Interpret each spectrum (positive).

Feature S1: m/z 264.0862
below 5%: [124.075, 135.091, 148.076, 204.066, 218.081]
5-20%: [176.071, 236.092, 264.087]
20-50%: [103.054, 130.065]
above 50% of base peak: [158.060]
Best ion formula, uncertain: C13H14NO5+. Observed at 199 s.
Annotated peaks: 264.087: C13H14NO5+ precursor | 236.092: C12H14NO4+ (CO lost) | 176.071: C10H10NO2+ (C3H4O3 lost) | 158.060: C10H8NO+ | 130.065: C9H8N+ | 124.075: C7H10NO+ | 103.054: C8H7+

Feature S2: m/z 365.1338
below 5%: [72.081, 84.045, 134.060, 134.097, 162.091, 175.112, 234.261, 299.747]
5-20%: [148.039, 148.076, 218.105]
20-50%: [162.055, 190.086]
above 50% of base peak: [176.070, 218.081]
Likely formula C17H20N2O7 ([M+H]+, ion C17H21N2O7+). Likely class: Carboxylic acids and derivatives. Observed at 201 s.
Annotated peaks: 218.081: C12H12NO3+ | 190.086: C11H12NO2+ | 176.070: C10H10NO2+ | 162.091: C10H12NO+ | 162.055: C9H8NO2+ | 148.076: C9H10NO+ | 148.039: C8H6NO2+ | 134.060: C8H8NO+

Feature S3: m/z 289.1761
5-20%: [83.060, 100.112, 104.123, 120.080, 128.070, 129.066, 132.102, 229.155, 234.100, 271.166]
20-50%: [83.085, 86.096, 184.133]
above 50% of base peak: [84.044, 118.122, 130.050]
Likely formula C13H24N2O5 ([M+H]+, ion C13H25N2O5+). Likely class: Carboxylic acids and derivatives. Observed at 202 s.
Annotated peaks: 229.155: C11H21N2O3+ (C2H4O2 lost) | 184.133: C10H18NO2+ | 132.102: C6H14NO2+ | 130.050: C5H8NO3+ | 129.066: C5H9N2O2+ | 128.070: C6H10NO2+ | 120.080: C8H10N+ | 118.122: C6H16NO+ | 100.112: C6H14N+ | 86.096: C5H12N+ | 84.044: C4H6NO+ | 83.085: C6H11+ | 83.060: C4H7N2+

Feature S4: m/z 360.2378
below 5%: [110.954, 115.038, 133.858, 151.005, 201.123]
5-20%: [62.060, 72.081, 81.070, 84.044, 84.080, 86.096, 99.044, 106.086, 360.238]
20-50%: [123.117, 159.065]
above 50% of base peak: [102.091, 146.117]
Likely formula C18H33NO6 ([M+H]+, ion C18H34NO6+). Observed at 206 s.
Ranked candidates for C18H33NO6 [M+H]+: COC(=O)CCC(=O)OC1CC(C)(C)N(OCC(C)(C)O)C(C)(C)C1 0.04 | CC(C)(O)CON1C(C)(C)CC(OC(=O)CCCC(=O)O)CC1(C)C 0.03 | CC1(C)CC(O)CC(C)(C)N1CCOCCOC(=O)CCCC(=O)O (in silico) 0.03 | other 0.90
Annotated peaks: 360.238: C18H34NO6+ precursor | 159.065: C7H11O4+ | 146.117: C7H16NO2+ | 123.117: C9H15+ | 115.038: C5H7O3+ | 106.086: C4H12NO2+ | 102.091: C5H12NO+ | 99.044: C5H7O2+ | 86.096: C5H12N+ | 84.080: C5H10N+ | 84.044: C4H6NO+ | 81.070: C6H9+ | 72.081: C4H10N+ | 62.060: C2H8NO+

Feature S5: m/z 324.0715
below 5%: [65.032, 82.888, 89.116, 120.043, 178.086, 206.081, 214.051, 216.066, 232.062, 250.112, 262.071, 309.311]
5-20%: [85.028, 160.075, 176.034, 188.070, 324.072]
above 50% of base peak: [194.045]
Ion formula C14H14NO8+; adduct and structure open. Observed at 206 s.
Annotated peaks: 324.072: C14H14NO8+ precursor | 262.071: C13H12NO5+ (CH2O3 lost) | 194.045: C9H8NO4+ | 188.070: C11H10NO2+ | 176.034: C9H6NO3+ | 160.075: C10H10NO+ | 85.028: C4H5O2+

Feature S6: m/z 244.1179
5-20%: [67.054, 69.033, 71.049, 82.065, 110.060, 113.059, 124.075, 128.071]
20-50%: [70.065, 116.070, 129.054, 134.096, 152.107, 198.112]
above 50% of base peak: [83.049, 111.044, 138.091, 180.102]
Likely formula C11H17NO5 ([M+H]+, ion C11H18NO5+). Likely class: Carboxylic acids and derivatives. Observed at 208 s.
Annotated peaks: 198.112: C10H16NO3+ (CH2O2 lost) | 180.102: C10H14NO2+ (CH2O2 + H2O lost) | 152.107: C9H14NO+ (C2H4O4 lost) | 138.091: C8H12NO+ | 134.096: C9H12N+ | 129.054: C6H9O3+ | 128.071: C6H10NO2+ | 124.075: C7H10NO+ | 116.070: C5H10NO2+ | 113.059: C6H9O2+ | 111.044: C6H7O2+ | 110.060: C6H8NO+ | 83.049: C5H7O+ | 82.065: C5H8N+ | 71.049: C4H7O+ | 70.065: C4H8N+ | 69.033: C4H5O+ | 67.054: C5H7+

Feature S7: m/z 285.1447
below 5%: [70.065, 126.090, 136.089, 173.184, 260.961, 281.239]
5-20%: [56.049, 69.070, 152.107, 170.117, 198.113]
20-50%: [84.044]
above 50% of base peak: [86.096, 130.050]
Ion formula C13H21N2O5+; adduct and structure open. Likely class: Carboxylic acids and derivatives. Observed at 210 s.
Ranked candidates for C13H22N2O6 [M+H-H2O]+: CC(=O)NC(CCC(=O)NC(CC(C)C)C(=O)O)C(=O)O (in silico) 0.16 | other 0.84
Annotated peaks: 198.113: C10H16NO3+ (C3H5NO2 lost) | 170.117: C9H16NO2+ | 152.107: C9H14NO+ | 130.050: C5H8NO3+ | 86.096: C5H12N+ | 84.044: C4H6NO+ | 70.065: C4H8N+ | 69.070: C5H9+ | 56.049: C3H6N+

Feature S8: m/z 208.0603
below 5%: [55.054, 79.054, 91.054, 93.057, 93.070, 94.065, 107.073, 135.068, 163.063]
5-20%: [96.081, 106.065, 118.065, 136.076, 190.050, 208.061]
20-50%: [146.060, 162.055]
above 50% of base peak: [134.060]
Ion formula C10H10NO4+; adduct and structure open. Observed at 214 s.
Annotated peaks: 208.061: C10H10NO4+ precursor | 190.050: C10H8NO3+ (H2O lost) | 162.055: C9H8NO2+ (CH2O2 lost) | 146.060: C9H8NO+ (CH2O3 lost) | 136.076: C8H10NO+ (C2O3 lost) | 134.060: C8H8NO+ (C2H2O3 lost) | 118.065: C8H8N+ (C2H2O4 lost) | 106.065: C7H8N+ | 91.054: C7H7+

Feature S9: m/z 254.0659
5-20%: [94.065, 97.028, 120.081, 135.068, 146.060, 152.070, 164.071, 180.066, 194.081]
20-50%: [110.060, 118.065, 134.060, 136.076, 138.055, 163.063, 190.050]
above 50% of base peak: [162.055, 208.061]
Ion formula C11H12NO6+; adduct and structure open. Observed at 214 s.
Annotated peaks: 208.061: C10H10NO4+ (CH2O2 lost) | 190.050: C10H8NO3+ (CH2O2 + H2O lost) | 180.066: C9H10NO3+ (C2H2O3 lost) | 164.071: C9H10NO2+ (C2H2O4 lost) | 163.063: C9H9NO2+• | 162.055: C9H8NO2+ (C2H4O4 lost) | 152.070: C8H10NO2+ | 146.060: C9H8NO+ | 138.055: C7H8NO2+ | 136.076: C8H10NO+ | 135.068: C8H9NO+• | 134.060: C8H8NO+ | 120.081: C8H10N+ | 118.065: C8H8N+ | 110.060: C6H8NO+ | 97.028: C5H5O2+ | 94.065: C6H8N+

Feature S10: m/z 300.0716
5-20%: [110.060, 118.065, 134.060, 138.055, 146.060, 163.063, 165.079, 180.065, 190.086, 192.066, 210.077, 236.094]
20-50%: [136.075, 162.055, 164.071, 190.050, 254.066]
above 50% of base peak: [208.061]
Likely formula C12H13NO8 ([M+H]+, ion C12H14NO8+). Observed at 214 s.
Ranked candidates for C12H13NO8 [M+H]+: O=C(O)Cc1[nH]c(CC(=O)O)c(CC(=O)O)c1CC(=O)O (in silico) 0.11 | 2-[4-(1,2-dicarboxyethyl)-1H-pyrrol-2-yl]butanedioic acid, O=C(O)CC(C(=O)O)c1c[nH]c(C(CC(=O)O)C(=O)O)c1 0.07 | O=C(O)C1=CC(=CC=C(O)C(O)C(=O)O)CC(C(=O)O)N1 (in silico) 0.07 | 2-(4,5-dimethoxy-2-nitrophenyl)butanedioic acid, COc1cc(C(CC(=O)O)C(=O)O)c([N+](=O)[O-])cc1OC 0.04 | 3,4-bis(2-carboxyethyl)-1H-pyrrole-2,5-dicarboxylic acid, O=C(O)CCc1c(C(=O)O)[nH]c(C(=O)O)c1CCC(=O)O 0.04 | other 0.67
Annotated peaks: 254.066: C11H12NO6+ (CH2O2 lost) | 208.061: C10H10NO4+ (C2H4O4 lost) | 192.066: C10H10NO3+ | 190.050: C10H8NO3+ | 180.065: C9H10NO3+ | 164.071: C9H10NO2+ | 162.055: C9H8NO2+ | 146.060: C9H8NO+ | 138.055: C7H8NO2+ | 136.075: C8H10NO+ | 134.060: C8H8NO+ | 118.065: C8H8N+ | 110.060: C6H8NO+

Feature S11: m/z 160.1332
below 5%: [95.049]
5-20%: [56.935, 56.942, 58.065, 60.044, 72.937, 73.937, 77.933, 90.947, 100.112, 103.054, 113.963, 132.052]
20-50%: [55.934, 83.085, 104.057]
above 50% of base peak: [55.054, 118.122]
Ion formula C8H18NO2+; adduct and structure open. Observed at 216 s.
Annotated peaks: 118.122: C6H16NO+ (C2H2O lost) | 100.112: C6H14N+ (C2H4O2 lost) | 83.085: C6H11+ (C2H7NO2 lost) | 60.044: C2H6NO+ | 58.065: C3H8N+ | 55.054: C4H7+

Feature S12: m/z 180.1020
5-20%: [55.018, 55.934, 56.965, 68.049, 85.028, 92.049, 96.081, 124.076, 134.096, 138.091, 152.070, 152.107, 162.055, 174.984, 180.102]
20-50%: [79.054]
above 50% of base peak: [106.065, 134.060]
Ion formula C10H14NO2+; adduct and structure open. Observed at 217 s.
Annotated peaks: 180.102: C10H14NO2+ precursor | 152.107: C9H14NO+ (CO lost) | 152.070: C8H10NO2+ (C2H4 lost) | 138.091: C8H12NO+ (C2H2O lost) | 134.096: C9H12N+ (CH2O2 lost) | 134.060: C8H8NO+ (C2H6O lost) | 124.076: C7H10NO+ (C3H4O lost) | 106.065: C7H8N+ (C3H6O2 lost) | 96.081: C6H10N+ (C4H4O2 lost) | 92.049: C6H6N+ (C4H8O2 lost) | 85.028: C4H5O2+ (C6H9N lost) | 79.054: C6H7+ | 68.049: C4H6N+ | 55.018: C3H3O+

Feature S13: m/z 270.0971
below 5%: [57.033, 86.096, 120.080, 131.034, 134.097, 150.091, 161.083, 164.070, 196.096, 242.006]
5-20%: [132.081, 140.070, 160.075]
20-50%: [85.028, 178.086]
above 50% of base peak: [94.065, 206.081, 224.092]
Likely formula C12H15NO6 ([M+H]+, ion C12H16NO6+). Likely class: Carboxylic acids and derivatives. Observed at 218 s.
Annotated peaks: 224.092: C11H14NO4+ (CH2O2 lost) | 206.081: C11H12NO3+ (CH2O2 + H2O lost) | 178.086: C10H12NO2+ (C2H4O4 lost) | 160.075: C10H10NO+ | 140.070: C7H10NO2+ | 132.081: C9H10N+ | 94.065: C6H8N+ | 85.028: C4H5O2+

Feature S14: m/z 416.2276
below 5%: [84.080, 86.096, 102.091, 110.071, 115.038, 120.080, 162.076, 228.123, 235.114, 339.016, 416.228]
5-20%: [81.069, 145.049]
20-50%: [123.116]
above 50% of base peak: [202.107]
Likely formula C20H33NO8 ([M+H]+, ion C20H34NO8+). Observed at 222 s.
Ranked candidates for C20H33NO8 [M+H]+: COC(=O)CCC(=O)OC1CC(C)(C)N(CCOC(=O)CCC(=O)O)C(C)(C)C1 (in silico) 0.21 | other 0.79
Annotated peaks: 416.228: C20H34NO8+ precursor | 202.107: C9H16NO4+ | 145.049: C6H9O4+ | 123.116: C9H15+ | 86.096: C5H12N+ | 84.080: C5H10N+ | 81.069: C6H9+

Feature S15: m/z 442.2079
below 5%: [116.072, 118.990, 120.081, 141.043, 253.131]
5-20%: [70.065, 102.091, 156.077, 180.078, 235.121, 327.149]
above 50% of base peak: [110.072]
Likely formula C22H27N5O5 ([M+H]+, ion C22H28N5O5+). Observed at 223 s.
Ranked candidates for C22H27N5O5 [M+H]+: CC(=O)NC(Cc1cnc[nH]1)C(=O)NC(Cc1ccccc1)C(=O)N1CCCC1C(=O)O (in silico) 0.15 | CC(=O)NC(Cc1ccccc1)C(=O)NC(Cc1cnc[nH]1)C(=O)N1CCCC1C(=O)O 0.06 | CC(=O)NC(Cc1cnc[nH]1)C(=O)N1CCCC1C(=O)NC(Cc1ccccc1)C(=O)O 0.04 | other 0.75
Annotated peaks: 156.077: C6H10N3O2+ | 110.072: C5H8N3+ | 102.091: C5H12NO+ | 70.065: C4H8N+

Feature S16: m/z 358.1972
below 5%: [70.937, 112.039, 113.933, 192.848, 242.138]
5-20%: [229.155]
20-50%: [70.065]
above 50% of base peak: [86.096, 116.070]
Likely formula C16H27N3O6 ([M+H]+, ion C16H28N3O6+). Likely class: Carboxylic acids and derivatives. Observed at 231 s.
Ranked candidates for C16H27N3O6 [M+H]+: CCC(C)C(NC(=O)C(CO)NC(C)=O)C(=O)N1CCCC1C(=O)O (in silico) 0.12 | other 0.88
Annotated peaks: 229.155: C11H21N2O3+ | 116.070: C5H10NO2+ | 86.096: C5H12N+ | 70.065: C4H8N+

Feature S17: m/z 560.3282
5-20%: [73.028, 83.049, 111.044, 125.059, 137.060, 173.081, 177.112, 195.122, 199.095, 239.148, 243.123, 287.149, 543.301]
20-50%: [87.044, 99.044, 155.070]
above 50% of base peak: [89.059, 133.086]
Likely formula C24H46O13 ([M+NH4]+, ion C24H50NO13+). Observed at 233 s.
Annotated peaks: 543.301: C24H47O13+ (NH3 lost) | 287.149: C14H23O6+ | 243.123: C12H19O5+ | 239.148: C10H23O6+ | 199.095: C10H15O4+ | 195.122: C8H19O5+ | 177.112: C8H17O4+ | 173.081: C8H13O4+ | 155.070: C8H11O3+ | 137.060: C8H9O2+ | 133.086: C6H13O3+ | 125.059: C7H9O2+ | 111.044: C6H7O2+ | 99.044: C5H7O2+ | 89.059: C4H9O2+ | 87.044: C4H7O2+ | 83.049: C5H7O+ | 73.028: C3H5O2+

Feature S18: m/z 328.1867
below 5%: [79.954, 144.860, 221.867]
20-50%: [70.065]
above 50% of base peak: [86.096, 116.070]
Likely formula C15H25N3O5 ([M+H]+, ion C15H26N3O5+). Observed at 234 s.
Annotated peaks: 116.070: C5H10NO2+ | 86.096: C5H12N+ | 70.065: C4H8N+

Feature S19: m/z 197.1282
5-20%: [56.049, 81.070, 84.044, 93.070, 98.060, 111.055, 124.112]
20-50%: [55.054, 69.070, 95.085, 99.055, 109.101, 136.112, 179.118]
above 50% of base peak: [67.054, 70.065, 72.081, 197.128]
Ion formula C10H17N2O2+; adduct and structure open. Observed at 236 s.
Annotated peaks: 197.128: C10H17N2O2+ precursor | 179.118: C10H15N2O+ (H2O lost) | 136.112: C9H14N+ (CH3NO2 lost) | 124.112: C8H14N+ (C2H3NO2 lost) | 111.055: C5H7N2O+ (C5H10O lost) | 109.101: C8H13+ (C2H4N2O2 lost) | 99.055: C4H7N2O+ (C6H10O lost) | 98.060: C5H8NO+ (C5H9NO lost) | 95.085: C7H11+ | 93.070: C7H9+ | 84.044: C4H6NO+ | 81.070: C6H9+ | 72.081: C4H10N+ | 70.065: C4H8N+ | 69.070: C5H9+ | 67.054: C5H7+ | 56.049: C3H6N+ | 55.054: C4H7+

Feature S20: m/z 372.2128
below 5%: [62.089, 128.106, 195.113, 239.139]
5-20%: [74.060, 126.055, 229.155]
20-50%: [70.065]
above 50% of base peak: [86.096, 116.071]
Likely formula C17H29N3O6 ([M+H]+, ion C17H30N3O6+). Likely class: Carboxylic acids and derivatives. Observed at 239 s.
Annotated peaks: 229.155: C11H21N2O3+ | 126.055: C6H8NO2+ | 116.071: C5H10NO2+ | 86.096: C5H12N+ | 74.060: C3H8NO+ | 70.065: C4H8N+

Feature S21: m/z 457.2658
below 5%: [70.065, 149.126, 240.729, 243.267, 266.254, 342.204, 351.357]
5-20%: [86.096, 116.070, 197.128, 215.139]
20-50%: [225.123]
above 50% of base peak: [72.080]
Likely formula C21H36N4O7 ([M+H]+, ion C21H37N4O7+). Likely class: Carboxylic acids and derivatives. Observed at 240 s.
Annotated peaks: 225.123: C11H17N2O3+ | 215.139: C10H19N2O3+ | 197.128: C10H17N2O2+ | 116.070: C5H10NO2+ | 86.096: C5H12N+ | 72.080: C4H10N+ | 70.065: C4H8N+

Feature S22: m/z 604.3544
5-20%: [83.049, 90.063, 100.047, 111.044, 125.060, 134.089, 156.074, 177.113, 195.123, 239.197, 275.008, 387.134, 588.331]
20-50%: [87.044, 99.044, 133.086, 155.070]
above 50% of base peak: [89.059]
Likely formula C26H50O14 ([M+NH4]+, ion C26H54NO14+). Observed at 243 s.
Annotated peaks: 195.123: C8H19O5+ | 177.113: C8H17O4+ | 155.070: C8H11O3+ | 133.086: C6H13O3+ | 125.060: C7H9O2+ | 111.044: C6H7O2+ | 99.044: C5H7O2+ | 89.059: C4H9O2+ | 87.044: C4H7O2+ | 83.049: C5H7O+

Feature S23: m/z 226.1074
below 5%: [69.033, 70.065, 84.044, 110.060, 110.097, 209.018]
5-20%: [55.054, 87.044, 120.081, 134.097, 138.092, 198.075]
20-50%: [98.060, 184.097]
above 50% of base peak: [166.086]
Ion formula C11H16NO4+; adduct and structure open. Observed at 244 s.
Annotated peaks: 198.075: C9H12NO4+ (C2H4 lost) | 184.097: C9H14NO3+ (C2H2O lost) | 166.086: C9H12NO2+ (C2H4O2 lost) | 138.092: C8H12NO+ (C3H4O3 lost) | 134.097: C9H12N+ (C2H4O4 lost) | 120.081: C8H10N+ | 98.060: C5H8NO+ | 87.044: C4H7O2+ | 55.054: C4H7+

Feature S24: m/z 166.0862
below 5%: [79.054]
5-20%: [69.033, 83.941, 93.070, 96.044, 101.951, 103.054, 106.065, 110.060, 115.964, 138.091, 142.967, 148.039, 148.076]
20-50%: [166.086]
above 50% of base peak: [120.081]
Ion formula C9H12NO2+; adduct and structure open. Co-elutes with S23, which gives this ion as a fragment: possibly formed in the source. Observed at 244 s.
Annotated peaks: 166.086: C9H12NO2+ precursor | 148.076: C9H10NO+ (H2O lost) | 138.091: C8H12NO+ (CO lost) | 120.081: C8H10N+ (CH2O2 lost) | 110.060: C6H8NO+ (C3H4O lost) | 106.065: C7H8N+ (C2H4O2 lost) | 103.054: C8H7+ (CH5NO2 lost) | 96.044: C5H6NO+ (C4H6O lost) | 93.070: C7H9+ (C2H3NO2 lost) | 79.054: C6H7+ (C3H5NO2 lost) | 69.033: C4H5O+ (C5H7NO lost)

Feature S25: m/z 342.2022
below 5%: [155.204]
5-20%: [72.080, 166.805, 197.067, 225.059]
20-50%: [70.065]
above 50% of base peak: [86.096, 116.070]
Likely formula C16H27N3O5 ([M+H]+, ion C16H28N3O5+). Observed at 245 s.
Annotated peaks: 116.070: C5H10NO2+ | 86.096: C5H12N+ | 72.080: C4H10N+ | 70.065: C4H8N+

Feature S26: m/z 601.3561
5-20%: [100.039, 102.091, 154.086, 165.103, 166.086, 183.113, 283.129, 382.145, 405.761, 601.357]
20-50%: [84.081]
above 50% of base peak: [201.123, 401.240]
Level 2: deferrioxamine E | C27H48N6O9 | [M+H]+ | N1(O)CCCCCNC(=O)CCC(=O)N(O)CCCCCNC(=O)CCC(=O)N(O)CCCCCNC(=O)CCC1=O. (Phenylpropanoids and polyketides > Macrolactams). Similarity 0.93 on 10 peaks. Observed at 247 s.
Annotated peaks: 601.357: C27H49N6O9+ precursor | 201.123: C9H17N2O3+ | 183.113: C9H15N2O2+ | 166.086: C9H12NO2+ | 165.103: C9H13N2O+ | 154.086: C8H12NO2+ | 102.091: C5H12NO+ | 100.039: C4H6NO2+ | 84.081: C5H10N+

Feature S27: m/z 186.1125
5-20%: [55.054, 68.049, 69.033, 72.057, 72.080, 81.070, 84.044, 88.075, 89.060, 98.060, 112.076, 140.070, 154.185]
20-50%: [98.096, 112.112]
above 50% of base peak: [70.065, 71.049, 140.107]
Ion formula C9H16NO3+; adduct and structure open. Observed at 249 s.
Annotated peaks: 140.107: C8H14NO+ (CH2O2 lost) | 140.070: C7H10NO2+ (C2H6O lost) | 112.112: C7H14N+ (C2H2O3 lost) | 112.076: C6H10NO+ (C3H6O2 lost) | 98.096: C6H12N+ (C3H4O3 lost) | 98.060: C5H8NO+ (C4H8O2 lost) | 89.060: C4H9O2+ (C5H7NO lost) | 88.075: C4H10NO+ (C5H6O2 lost) | 84.044: C4H6NO+ | 81.070: C6H9+ | 72.080: C4H10N+ | 71.049: C4H7O+ | 70.065: C4H8N+ | 69.033: C4H5O+ | 68.049: C4H6N+ | 55.054: C4H7+

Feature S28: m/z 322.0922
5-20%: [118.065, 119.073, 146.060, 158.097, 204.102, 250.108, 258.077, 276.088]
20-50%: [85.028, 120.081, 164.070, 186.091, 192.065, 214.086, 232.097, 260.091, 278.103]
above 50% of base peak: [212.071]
Ion formula C15H16NO7+; adduct and structure open. Observed at 252 s.
Annotated peaks: 278.103: C14H16NO5+ (CO2 lost) | 260.091: C14H14NO4+ (CH2O3 lost) | 250.108: C13H16NO4+ (C2O3 lost) | 232.097: C13H14NO3+ (C2H2O4 lost) | 214.086: C13H12NO2+ | 212.071: C13H10NO2+ | 204.102: C12H14NO2+ | 192.065: C10H10NO3+ | 186.091: C12H12NO+ | 164.070: C9H10NO2+ | 158.097: C11H12N+ | 146.060: C9H8NO+ | 120.081: C8H10N+ | 119.073: C8H9N+• | 118.065: C8H8N+ | 85.028: C4H5O2+

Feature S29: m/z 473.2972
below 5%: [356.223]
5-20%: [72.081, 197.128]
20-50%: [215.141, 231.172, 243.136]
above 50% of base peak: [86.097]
Likely formula C22H40N4O7 ([M+H]+, ion C22H41N4O7+). Observed at 253 s.
Annotated peaks: 243.136: C14H17N3O+• | 231.172: C14H21N3+• | 215.141: C13H17N3+• | 197.128: C10H17N2O2+ | 86.097: C5H12N+ | 72.081: C4H10N+

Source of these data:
Organism or sample type: Amycolatopsis japonicum
Mass spectrometer: Orbitrap ID-X
Preparation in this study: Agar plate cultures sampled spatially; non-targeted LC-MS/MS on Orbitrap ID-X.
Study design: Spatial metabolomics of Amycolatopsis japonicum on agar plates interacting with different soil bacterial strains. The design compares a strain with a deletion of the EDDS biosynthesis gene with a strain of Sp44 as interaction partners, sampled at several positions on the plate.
Setting: agar plate
Genotype: EDDS gene deletion mutant
Data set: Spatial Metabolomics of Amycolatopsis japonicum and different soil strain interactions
